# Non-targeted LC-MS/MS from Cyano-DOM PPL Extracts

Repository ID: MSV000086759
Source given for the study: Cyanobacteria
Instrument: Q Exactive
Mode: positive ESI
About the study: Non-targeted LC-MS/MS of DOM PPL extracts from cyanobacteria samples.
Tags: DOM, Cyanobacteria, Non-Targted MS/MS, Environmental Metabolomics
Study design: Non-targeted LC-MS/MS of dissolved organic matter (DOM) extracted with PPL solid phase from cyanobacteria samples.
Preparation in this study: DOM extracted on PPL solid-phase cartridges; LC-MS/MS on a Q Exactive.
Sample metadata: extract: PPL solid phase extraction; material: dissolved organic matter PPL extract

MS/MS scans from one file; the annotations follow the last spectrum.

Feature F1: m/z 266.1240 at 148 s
59.0494:19[C3H7O+] 60.0809:4 71.0491:11[C4H7O+] 83.0492:13[C5H7O+] 85.0286:100[C4H5O2+] 85.0650:15[C5H9O+] 87.0443:17[C4H7O2+] 97.0650:6[C6H9O+] 99.0444:19[C5H7O2+] 101.0600:16[C5H9O2+] 110.0603:18 111.0445:15[C6H7O2+] 113.0603:7[C6H9O2+] 115.0761:4[C6H11O2+] 117.0549:8[C5H9O3+] 124.0758:5 125.0597:14[C7H9O2+] 129.0550:9[C6H9O3+] 142.0863:15 143.0704:12[C7H11O3+] 145.0496:13[C6H9O4+] 152.0708:23[C8H10NO2+] 161.0808:59[C7H13O4+] 164.0714:4[C9H10NO2+] 167.0704:6[C9H11O3+ (loss of CH9NO4)] 184.0967:21[C9H14NO3+ (loss of CH6O4)] 185.0808:7[C9H13O4+ (loss of CH7NO3)] 189.0916:8 203.0918:6[C9H15O5+ (loss of CH5NO2)] 204.1023:5 206.0777:7 207.1017:5 231.0851:8 248.0919:14 248.1116:8 248.1320:7
Feature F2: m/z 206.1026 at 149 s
58.0654:4 101.0600:6[C5H9O2+] 103.0394:4 107.0495:3 109.0651:3 111.0443:17[C6H7O2+ (loss of C2H9NO3)] 111.0807:2 125.0598:20[C7H9O2+ (loss of CH7NO3)] 135.0441:9[C8H7O2+ (loss of H9NO3)] 143.0703:7[C7H11O3+ (loss of CH5NO2)] 147.0805:17 153.0547:16[C8H9O3+ (loss of 2 H2O + NH3)] 153.0907:3 161.0460:4 161.0807:4[C7H13O4+ (loss of CH3NO)] 163.0614:6 171.0651:100[C8H11O4+ (loss of H2O + NH3)] 171.0999:4 188.0563:4 189.0757:36[C8H13O5+ (loss of NH3)] 206.0995:3
Feature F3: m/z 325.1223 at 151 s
98.0604:7[C5H8NO+] 99.0556:16[C4H7N2O+] 107.0493:4 146.0600:3 177.1022:3 205.0972:4[C11H13N2O2+] 233.0932:4 233.1285:11[C13H17N2O2+ (loss of C2H4O2S)] 261.1235:100[C14H17N2O3+ (loss of CH4OS)] 325.1217:10[C15H21N2O4S+ precursor]
Feature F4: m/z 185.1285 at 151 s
98.0603:6[C5H8NO+ (loss of C4H9NO)] 100.0759:7[C5H10NO+ (loss of C4H7NO)] 125.1074:28[C7H13N2+ (loss of C2H4O2)] 126.0913:100[C7H12NO+ (loss of C2H5NO)] 143.1178:18[C7H15N2O+ (loss of C2H2O)] 185.1282:33[C9H17N2O2+ precursor]
Feature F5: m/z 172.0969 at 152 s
55.0545:7[C4H7+] 72.0444:2 81.0700:7[C6H9+ (loss of C2H5NO3)] 83.0856:11[C6H11+ (loss of C2H3NO3)] 84.0446:12[C4H6NO+ (loss of C4H8O2)] 89.9401:3 98.0604:20[C5H8NO+ (loss of C3H6O2)] 98.0967:10[C6H12N+ (loss of C2H2O3)] 101.0601:7[C5H9O2+ (loss of C3H5NO)] 107.9507:4 108.0811:4[C7H10N+ (loss of CH2O2 + H2O)] 109.0651:11[C7H9O+ (loss of CH5NO2)] 111.0807:11[C7H11O+ (loss of CH3NO2)] 113.0474:5 125.9612:4 126.0914:100[C7H12NO+ (loss of CH2O2)] 127.0754:8[C7H11O2+ (loss of CH3NO)] 128.0707:6[C6H10NO2+ (loss of C2H4O)] 130.0863:3 130.9664:8 136.0755:3 137.0595:3 140.0706:4 148.9770:23 154.0862:43[C8H12NO2+ (loss of H2O)] 155.0703:3 172.0967:42[C8H14NO3+ precursor]
Feature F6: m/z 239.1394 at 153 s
55.0545:8[C4H7+] 55.0571:1 81.0699:1 82.0653:58[C5H8N+] 83.0491:3[C5H7O+] 89.0599:33 95.0492:1 99.0440:2 100.0760:4[C5H10NO+] 101.0600:4[C5H9O2+] 109.0649:2 109.1012:2 111.0804:2 119.0854:1 122.0601:2[C7H8NO+] 123.0806:2 124.0754:3[C7H10NO+] 133.0858:13 137.0961:2 139.0865:5[C7H11N2O+] 140.0705:6[C7H10NO2+ (loss of C5H9NO)] 151.0755:1 161.0956:2 177.0904:1 179.0685:1 179.0824:2 179.1057:1 189.1022:5[C11H13N2O+ (loss of CH6O2)] 193.0612:2 193.0984:1 193.1338:2 203.1175:2[C12H15N2O+ (loss of 2 H2O)] 207.1129:2[C11H15N2O2+ (loss of CH4O)] 221.0926:4 221.1290:47[C12H17N2O2+ (loss of H2O)] 239.1392:100[C12H19N2O3+ precursor]
Feature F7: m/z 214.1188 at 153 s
70.0652:2 73.0285:13[C3H5O2+] 82.0651:3 83.0493:3 84.0446:5[C4H6NO+] 87.0443:11[C4H7O2+] 98.0604:32[C5H8NO+] 100.0759:3 110.0604:10[C6H8NO+] 111.0444:5[C6H7O2+] 125.1075:6[C7H13N2+ (loss of C2H3NO3)] 126.0554:3 126.0914:94[C7H12NO+ (loss of C2H4N2O2)] 128.0707:4[C6H10NO2+ (loss of C3H6N2O)] 128.1071:4 129.0659:10[C5H9N2O2+ (loss of C4H7NO)] 131.9297:4 140.0704:8[C7H10NO2+ (loss of C2H6N2O)] 149.9405:9 152.0706:12[C8H10NO2+ (loss of CH6N2O)] 154.0860:6[C8H12NO2+ (loss of CH4N2O)] 155.0703:13[C8H11O3+ (loss of CH5N3)] 168.0655:2 169.0972:100[C8H13N2O2+ (loss of CH3NO)] 172.0967:13[C8H14NO3+ (loss of CH2N2)] 172.9763:2 178.0859:2 196.0963:9 214.1196:84[C9H16N3O3+ precursor]
Feature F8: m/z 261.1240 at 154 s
72.0808:4[C4H10N+] 81.0700:2 83.0491:3 85.0649:3 86.0965:4[C5H12N+] 90.0552:3 95.0494:4[C6H7O+] 95.0859:2 98.0604:14[C5H8NO+] 99.0556:18[C4H7N2O+] 101.0602:3 107.0495:10[C7H7O+] 109.0654:3 111.0805:2 115.0756:4 125.0596:2 139.0747:3 146.0603:4 160.0630:5 177.1028:2 179.1064:2 185.0810:6 189.1024:7[C11H13N2O+ (loss of C3H4O2)] 199.0862:3 202.0736:7 205.0979:4[C11H13N2O2+ (loss of C3H4O)] 215.1192:2 217.0976:100[C12H13N2O2+ (loss of C2H4O)] 233.1290:10[C13H17N2O2+ (loss of CO)] 243.0782:4 243.1115:8 243.1780:2 261.1249:74[C14H17N2O3+ precursor]
Feature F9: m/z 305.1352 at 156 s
56.0497:5[C3H6N+] 70.0288:6[C3H4NO+] 71.0491:7[C4H7O+] 74.0601:29[C3H8NO+] 88.0395:83[C3H6NO2+] 102.0553:18[C4H8NO2+] 120.0657:100[C4H10NO3+] 130.0499:17[C5H8NO3+] 145.0970:3 158.0812:20[C7H12NO3+] 171.0765:5[C7H11N2O3+] 186.0760:24[C8H12NO4+] 199.0711:2 217.0821:31[C8H13N2O5+ (loss of C4H8O2)] 269.1130:3 287.1242:21[C12H19N2O6+ (loss of H2O)]
Feature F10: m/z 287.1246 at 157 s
71.0476:9 71.0520:3 74.0584:3 84.0431:4 88.0379:9 102.0539:2 116.0691:3 130.0499:70[C5H8NO3+] 136.0389:5[C7H6NO2+] 153.0646:3 154.0495:3 157.0609:5[C6H9N2O3+] 171.0764:20[C7H11N2O3+] 182.0448:7[C8H8NO4+] 197.0913:3 199.0716:7[C8H11N2O4+ (loss of C4H8O2)] 200.0545:2 217.0822:100[C8H13N2O5+ (loss of C4H6O)] 223.1084:5[C11H15N2O3+ (loss of CH2O2 + H2O)] 241.1189:4 269.1170:5 287.1261:33[C12H19N2O6+ precursor]
Feature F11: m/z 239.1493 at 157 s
89.0598:100[C4H9O2+] 133.0858:41[C6H13O3+] 151.0965:3 177.1119:5[C8H17O4+ (loss of C2H6O2)] 195.1225:2 239.1492:12[C10H23O6+ precursor]
Feature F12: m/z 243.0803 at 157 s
70.0652:3 84.0446:2 84.0809:37[C5H10N+] 95.0494:2 98.0603:5[C5H8NO+] 101.0171:4[C3H5N2S+] 114.0553:3 116.0709:3 126.0914:87[C7H12NO+] 140.0708:3 143.1176:3 169.0797:2 197.0742:76[C9H13N2OS+ (loss of CH2O2)] 215.1391:4 225.1240:33 243.0799:100[C10H15N2O3S+ precursor]
Feature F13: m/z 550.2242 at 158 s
84.0445:10[C4H6NO+] 96.0447:4 98.0604:5[C5H8NO+] 126.0550:43[C6H8NO2+] 127.0392:2 138.0549:100[C7H8NO2+] 144.0657:18[C6H10NO3+] 162.0763:3 168.0655:44[C8H10NO3+] 186.0760:37[C8H12NO4+] 204.0867:74[C8H14NO5+] 347.1443:7[C14H23N2O8+]
Feature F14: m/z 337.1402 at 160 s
51.9317:2 89.0601:2 97.0656:2 123.0808:3 137.0602:2 168.0657:2 170.0821:3 183.0772:2 212.1068:4[C14H14NO+] 217.0982:5[C12H13N2O2+] 227.1177:5[C14H15N2O+] 231.1146:2 240.1018:12[C15H14NO2+ (loss of CH7NO4)] 241.0986:10 242.1040:4 255.1128:19[C15H15N2O2+ (loss of CH6O4)] 257.1288:3 258.1123:3 259.1094:3 273.1232:7[C15H17N2O3+ (loss of CH2O2 + H2O)] 275.1021:2 276.1113:2 283.1073:13[C16H15N2O3+ (loss of 3 H2O)] 301.0865:3 301.1181:41[C16H17N2O4+ (loss of 2 H2O)] 319.1290:83[C16H19N2O5+ (loss of H2O)] 337.1398:100[C16H21N2O6+ precursor]
Feature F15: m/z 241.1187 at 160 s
55.0545:5[C4H7+] 82.0652:22[C5H8N+] 83.0492:3[C5H7O+] 86.0602:1 89.0598:1 96.0446:2[C5H6NO+] 98.0604:2[C5H8NO+] 100.0759:2 101.0601:3[C5H9O2+] 111.0443:2[C6H7O2+] 113.0711:4[C5H9N2O+] 124.0759:1 126.0551:1 135.0917:3[C8H11N2+] 136.0994:2 137.0708:4[C7H9N2O+] 137.1073:3[C8H13N2+] 138.0789:2 138.0912:1 141.1021:2[C7H13N2O+] 142.0864:2[C7H12NO2+ (loss of C4H5NO2)] 151.0865:3[C8H11N2O+ (loss of C3H6O3)] 153.0547:3[C8H9O3+ (loss of C3H8N2O)] 161.1073:2[C10H13N2+ (loss of CH4O4)] 163.0866:5[C9H11N2O+ (loss of C2H6O3)] 177.1024:6[C10H13N2O+ (loss of CH2O2 + H2O)] 178.1096:2 179.1178:3[C10H15N2O+ (loss of CH2O3)] 181.0982:1 195.1132:3[C10H15N2O2+ (loss of CH2O2)] 199.1079:1 213.0757:3 223.1081:42[C11H15N2O3+ (loss of H2O)] 223.1432:16 224.1158:1 241.1188:100[C11H17N2O4+ precursor]
Feature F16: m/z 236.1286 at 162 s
95.0858:2[C7H11+] 97.0651:5[C6H9O+] 109.1014:2 137.0959:2 147.0805:1 155.1066:6[C9H15O2+ (loss of C4H3NO)] 165.0910:3[C10H13O2+ (loss of C3H5NO)] 176.1066:3[C11H14NO+ (loss of C2H4O2)] 183.1015:3[C10H15O3+ (loss of C3H3N)] 190.1224:24[C12H16NO+ (loss of CH2O2)] 201.1119:3 218.1177:51[C13H16NO2+ (loss of H2O)] 236.1282:100[C13H18NO3+ precursor]
Feature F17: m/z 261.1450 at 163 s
69.0698:3 72.0807:6 74.0600:3 84.0445:29[C4H6NO+] 86.0966:100[C5H12N+] 95.0494:2 95.0857:2 97.0651:2 99.0557:4 102.0553:3[C4H8NO2+] 103.0393:3 107.0493:3 109.0649:2 114.0917:13 120.0656:8 123.0805:3 130.0500:14[C5H8NO3+] 132.1019:77[C6H14NO2+] 141.0910:3 142.0863:5 144.1102:2 165.0908:3 170.1176:5[C9H16NO2+ (loss of C2H5NO3)] 197.1286:5 198.1124:20[C10H16NO3+ (loss of CH5NO2)] 217.0976:4 243.1145:6 243.1363:6 244.1180:15[C11H18NO5+ (loss of NH3)]
Feature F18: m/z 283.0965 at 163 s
86.0966:36[C5H12N+] 124.0064:11[C2H6NO3S+] 132.1019:19[C6H14NO2+] 136.0063:3 192.0687:12[C7H14NO3S+ (loss of C2H5NO3)] 220.0642:2 237.0906:100[C8H17N2O4S+ (loss of CH2O2)] 265.0862:3 283.0948:13[C9H19N2O6S+ precursor]

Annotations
F1 (266.1240): Ion formula C10H20NO7+; adduct and structure open.
F2 (206.1026): C8H16NO5+; most likely C8H12O5 as [M+NH4]+. No structure assigned.
F3 (325.1223): C15H21N2O4S+; most likely C15H20N2O4S as [M+H]+. No structure assigned. Likely class: Carboxylic acids and derivatives.
F4 (185.1285): Ion formula C9H17N2O2+; adduct and structure open. Likely class: Pyrrolidines.
F5 (172.0969): Best ion formula, uncertain: C8H14NO3+. Confidence 0.71.
F6 (239.1394): Ion formula C12H19N2O3+; adduct and structure open.
F7 (214.1188): C9H16N3O3+; most likely C9H15N3O3 as [M+H]+. No structure assigned. Confidence 0.91.
Structure candidates for C9H15N3O3 [M+H]+, most likely first: N'-[3-(2-oxopyrrolidin-1-yl)propyl]oxamide, NC(=O)C(=O)NCCCN1CCCC1=O, p=0.26 | something else, p=0.74
F8 (261.1240): Ion formula C14H17N2O3+; adduct and structure open. Confidence 1.00.
F9 (305.1352): C12H21N2O7+; most likely C12H20N2O7 as [M+H]+. No structure assigned. Likely class: Carboxylic acids and derivatives.
Structure candidates for C12H20N2O7 [M+H]+, most likely first: CCCC(=O)NC(CC(=O)O)C(=O)NC(C(=O)O)C(C)O (in silico), p=0.08 | CC(C)C(=O)NC(CC(=O)O)C(=O)NC(C(=O)O)C(C)O (in silico), p=0.04 | something else, p=0.88
F10 (287.1246): Ion formula C12H19N2O6+; adduct and structure open. Likely class: Carboxylic acids and derivatives.
F11 (239.1493): Ion formula C10H23O6+; adduct and structure open. Likely class: Organooxygen compounds. May be an in-source fragment.
F12 (243.0803): Ion formula C10H15N2O3S+; adduct and structure open.
F13 (550.2242): Ion formula C22H36N3O13+; adduct and structure open. Likely class: Organooxygen compounds.
Structure candidates, most likely first: (NAG)(NAM)-A, CC(=O)NC1C(OC2C(CO)OC(O)C(NC(C)=O)C2OC(C)C(=O)NC(C)C(=O)O)OC(CO)C(O)C1O as [M+H-H2O]+, p=0.30 | (NAG)(anNAM)-A, CC(=O)NC1C(OC2C3COC(O3)C(NC(C)=O)C2OC(C)C(=O)NC(C)C(=O)O)OC(CO)C(O)C1O as [M+H]+, p=0.10 | something else, p=0.60
F14 (337.1402): C16H21N2O6+; most likely C16H20N2O6 as [M+H]+. No structure assigned. Confidence 0.91.
F15 (241.1187): Ion formula C11H17N2O4+; adduct and structure open.
F16 (236.1286): Ion formula C13H18NO3+; adduct and structure open.
F17 (261.1450): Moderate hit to gamma-Glutamylleucine, CC(C)CC(NC(=O)CCC(N)C(=O)O)C(=O)O; C11H20N2O5 as [M+H]+. The formula is firmer than the structure. Compound class: Organic acids and derivatives > Carboxylic acids and derivatives.
F18 (283.0965): C9H19N2O6S+; most likely C9H18N2O6S as [M+H]+. No structure assigned. Likely class: Carboxylic acids and derivatives.
Structure candidates for C9H18N2O6S [M+H]+, most likely first: CC(C)CC(NC(=O)C(N)CS(=O)(=O)O)C(=O)O (in silico), p=0.13 | 2-[(2-amino-3-sulfopropanoyl)amino]-3-methylpentanoic acid, CCC(C)C(NC(=O)C(N)CS(=O)(=O)O)C(=O)O, p=0.09 | something else, p=0.78
